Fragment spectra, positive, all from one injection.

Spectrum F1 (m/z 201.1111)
strong (>30%): 151.075 [C9H11O2+ (CH6O2 lost)] 123.080 [C8H11O+ (C2H6O3 lost)]
medium (5-30%): 113.059 [C6H9O2+ (C4H8O2 lost)] 95.085 [C7H11+] 105.069 [C8H9+ (C2H8O4 lost)] 141.090 [C8H13O2+ (C2H4O2 lost)] 81.069 [C6H9+] 71.049 [C4H7O+] 141.054 [C7H9O3+ (C3H8O lost)] 183.100 [C10H15O3+ (H2O lost)] 133.064 [C9H9O+ (CH8O3 lost)] 169.085 [C9H13O3+ (CH4O lost)] 85.028 [C4H5O2+] 127.038 [C6H7O3+ (C4H10O lost)] 109.028 [C6H5O2+ (C4H12O2 lost)]
weak (<5%): 79.054 [C6H7+] 173.095 109.064
Which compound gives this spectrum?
Composition C10H17O4+; not identified further. Observed at 5.4 min.

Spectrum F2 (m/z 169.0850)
strong (>30%): 123.080 [C8H11O+ (CH2O2 lost)] 95.085 [C7H11+ (C2H2O3 lost)]
medium (5-30%): 81.069 [C6H9+ (C3H4O3 lost)] 151.075 [C9H11O2+ (H2O lost)] 79.054 [C6H7+ (C3H6O3 lost)] 105.069 [C8H9+ (CH2O2 + H2O lost)] 169.085 [C9H13O3+ (precursor)] 109.064 [C7H9O+ (C2H4O2 lost)] 67.054 [C5H7+]
weak (<5%): 125.059 [C7H9O2+ (C2H4O lost)] 97.064 [C6H9O+ (C3H4O2 lost)] 133.064 [C9H9O+ (2 H2O lost)] 95.049 [C6H7O+ (C3H6O2 lost)] 141.090 [C8H13O2+ (CO lost)] 55.018 [C3H3O+] 124.083 109.101 123.115
Identity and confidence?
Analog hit: Terrein | CCCC1CC(=O)C(=O)C1=O | [M+H]+ | delta +14.0157 | +CH2. Ion C9H13O3+, neutral C9H12O3. Likely change: one more CH2 (methylated form or homolog). The link is tentative. Observed at 5.3 min.

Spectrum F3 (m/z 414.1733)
strong (>30%): 379.136 [C19H23O8+ (H2O + NH3 lost)] 319.116 [C17H19O6+ (C2H9NO3 lost)] 397.141 379.174 351.142 [C18H23O7+ (CH5NO2 lost)] 347.110 [C18H19O7+ (CH9NO2 lost)] 365.119 361.163 337.125 [C17H21O7+ (C2H7NO2 lost)] 301.141 [C18H21O4+] 333.131 [C18H21O6+ (CH7NO3 lost)] 273.110 [C16H17O4+] 259.096 301.105 [C17H17O5+] 291.121 [C16H19O5+] 397.185 231.101 [C14H15O3+] 319.152 [C18H23O5+ (CH5NO4 lost)]
Identity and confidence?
C19H28NO9+; most likely C19H24O9 as [M+NH4]+. No structure assigned. Observed at 5.3 min.

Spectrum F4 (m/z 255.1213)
strong (>30%): 195.101 [C11H15O3+ (C2H4O2 lost)] 163.074 [C10H11O2+ (C3H8O3 lost)] 223.095 [C12H15O4+ (CH4O lost)] 191.069 [C11H11O3+ (C2H8O2 lost)] 135.080 [C9H11O+]
medium (5-30%): 121.064 [C8H9O+] 255.119 [C13H19O5+ (precursor)] 181.085 [C10H13O3+ (C3H6O2 lost)] 149.059 [C9H9O2+] 177.090 [C11H13O2+ (C2H6O3 lost)] 115.038 [C5H7O3+] 145.064 [C10H9O+] 205.085 [C12H13O3+ (CH6O2 lost)] 131.049 [C9H7O+] 107.085 [C8H11+] 107.049 [C7H7O+] 149.095 [C10H13O+] 93.069 [C7H9+]
Which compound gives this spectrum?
Composition C13H19O5+; not identified further. Observed at 5.3 min.

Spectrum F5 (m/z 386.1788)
strong (>30%): 351.142 [C18H23O7+ (H2O + NH3 lost)] 369.152 [C18H25O8+ (NH3 lost)] 291.122 [C16H19O5+ (C2H9NO3 lost)] 337.127 [C17H21O7+ (CH7NO lost)] 319.117 [C17H19O6+ (CH9NO2 lost)] 333.131 [C18H21O6+ (2 H2O + NH3 lost)] 305.137 [C17H21O5+ (CH7NO3 lost)] 273.111 [C16H17O4+] 323.147 [C17H23O6+ (CH5NO2 lost)] 245.116 [C15H17O3+]
medium (5-30%): 309.132 [C16H21O6+ (C2H7NO2 lost)] 231.100 277.105 [C15H17O5+] 301.106 [C17H17O5+ (CH11NO3 lost)] 263.126 [C15H19O4+] 259.095 [C15H15O4+] 190.158 [C13H20N+] 203.105 [C13H15O2+]
Best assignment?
C18H28NO8+; most likely C18H24O8 as [M+NH4]+. No structure assigned. Observed at 5.3 min.

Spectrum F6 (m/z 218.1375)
strong (>30%): 151.075 [C9H11O2+ (CH9NO2 lost)] 123.080 [C8H11O+ (C2H9NO3 lost)]
medium (5-30%): 183.101 [C10H15O3+ (H2O + NH3 lost)] 201.111 [C10H17O4+ (NH3 lost)] 187.095 [C9H15O4+ (CH5N lost)] 141.090 [C8H13O2+ (C2H7NO2 lost)] 169.085 [C9H13O3+ (CH7NO lost)]
weak (<5%): 95.085 [C7H11+] 105.069 133.064 81.070 152.078 204.076 158.071 155.106 173.095 125.059 190.084
Which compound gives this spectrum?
Composition C10H20NO4+; not identified further. Observed at 5.4 min.

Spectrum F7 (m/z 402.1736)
strong (>30%): 367.136 [C18H23O8+ (H2O + NH3 lost)] 307.116 [C16H19O6+ (C2H9NO3 lost)] 353.121 [C17H21O8+ (CH7NO lost)] 335.110 [C17H19O7+ (CH9NO2 lost)] 339.142 [C17H23O7+ (CH5NO2 lost)] 325.126 [C16H21O7+ (C2H7NO2 lost)] 349.163 289.105 [C16H17O5+] 321.131 [C17H21O6+ (CH7NO3 lost)] 349.125 [C18H21O7+ (2 H2O + NH3 lost)] 367.174 385.143 275.090 [C15H15O5+] 247.095 261.111 [C15H17O4+] 293.101 [C15H17O6+]
medium (5-30%): 279.121 [C15H19O5+] 317.100 [C17H17O6+ (CH11NO3 lost)]
Identity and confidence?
C18H28NO9+; most likely C18H24O9 as [M+NH4]+. No structure assigned. Observed at 5.3 min.

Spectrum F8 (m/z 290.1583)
strong (>30%): 223.095 [C12H15O4+ (CH9NO2 lost)] 255.121 [C13H19O5+ (H2O + NH3 lost)] 163.074 [C10H11O2+] 111.043 [C6H7O2+] 195.101 [C11H15O3+ (C2H9NO3 lost)]
medium (5-30%): 135.080 [C9H11O+] 209.080 [C11H13O4+ (C2H11NO2 lost)] 191.069 [C11H11O3+ (C2H13NO3 lost)] 121.064 [C8H9O+] 181.085 [C10H13O3+] 241.106 [C12H17O5+ (CH7NO lost)]
weak (<5%): 99.044 177.090 143.070 213.110 273.133 145.064 115.038
What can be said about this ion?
Composition C13H24NO6+; not identified further. Observed at 5.3 min.

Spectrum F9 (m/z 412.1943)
strong (>30%): 377.158 [C20H25O7+ (H2O + NH3 lost)] 395.172 359.148 [C20H23O6+ (2 H2O + NH3 lost)] 317.137 [C18H21O5+ (C2H9NO3 lost)] 331.153 [C19H23O5+ (CH7NO3 lost)] 345.132 [C19H21O6+ (CH9NO2 lost)] 349.164 [C19H25O6+ (CH5NO2 lost)] 299.126 [C18H19O4+] 72.088 363.143 377.119 335.147 [C18H23O6+ (C2H7NO2 lost)]
medium (5-30%): 349.126 [C18H21O7+ (C2H9NO lost)] 271.131 [C17H19O3+] 303.121 [C17H19O5+] 289.142 [C17H21O4+] 395.130 380.130
Best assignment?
Composition C20H30NO8+; not identified further. Observed at 5.4 min.

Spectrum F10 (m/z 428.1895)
strong (>30%): 393.151 [C20H25O8+ (H2O + NH3 lost)] 221.106 361.126 [C19H21O7+ (CH9NO2 lost)] 411.163 [C20H27O9+ (NH3 lost)] 199.042 365.158 [C19H25O7+ (CH5NO2 lost)] 333.132 [C18H21O6+ (C2H9NO3 lost)] 379.138 315.121 [C18H19O5+] 375.139 127.038 [C6H7O3+] 217.051 347.147 [C19H23O6+ (CH7NO3 lost)] 287.126 [C17H19O4+] 273.111
medium (5-30%): 351.142 [C18H23O7+ (C2H7NO2 lost)] 380.196 305.137 [C17H21O5+]
Best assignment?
Composition C20H30NO9+; not identified further. Observed at 5.3 min.

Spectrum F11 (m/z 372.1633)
strong (>30%): 337.126 [C17H21O7+ (H2O + NH3 lost)] 355.136 [C17H23O8+ (NH3 lost)] 323.111 [C16H19O7+ (CH7NO lost)] 277.105 [C15H17O5+ (C2H9NO3 lost)] 337.163 305.100 [C16H17O6+ (CH9NO2 lost)] 309.131 [C16H21O6+ (CH5NO2 lost)] 249.111 [C14H17O4+] 295.116 [C15H19O6+ (C2H7NO2 lost)] 319.153 291.121 [C16H19O5+ (CH7NO3 lost)] 259.096 [C15H15O4+] 231.100 [C14H15O3+] 217.085 340.137 [C16H22NO7+ (CH4O lost)] 305.136
medium (5-30%): 319.116 [C17H19O6+ (2 H2O + NH3 lost)] 235.095 [C13H15O4+]
Identity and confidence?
Composition C17H26NO8+; not identified further. Observed at 5.3 min.

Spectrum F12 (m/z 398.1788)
strong (>30%): 363.141 [C19H23O7+ (H2O + NH3 lost)] 381.152 [C19H25O8+ (NH3 lost)] 335.147 [C18H23O6+ (CH5NO2 lost)] 303.121 [C17H19O5+ (C2H9NO3 lost)] 398.177 [C19H28NO8+ (precursor)] 349.126 [C18H21O7+ (CH7NO lost)] 317.137 [C18H21O5+ (CH7NO3 lost)] 331.116 [C18H19O6+ (CH9NO2 lost)] 345.131 [C19H21O6+ (2 H2O + NH3 lost)] 285.111 [C17H17O4+]
medium (5-30%): 363.179 317.173 275.126 [C16H19O4+] 257.116 [C16H17O3+] 321.132 [C17H21O6+ (C2H7NO2 lost)] 345.168 285.147 [C18H21O3+] 187.096 [C9H15O4+]
Annotation?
C19H28NO8+; most likely C19H24O8 as [M+NH4]+. No structure assigned. Observed at 5.3 min.

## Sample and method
Source given for the study: environmental samples
Run details: method: laboratory 30; extract: PPL solid-phase extraction; material: algae extract 15% in marine DOM
Project: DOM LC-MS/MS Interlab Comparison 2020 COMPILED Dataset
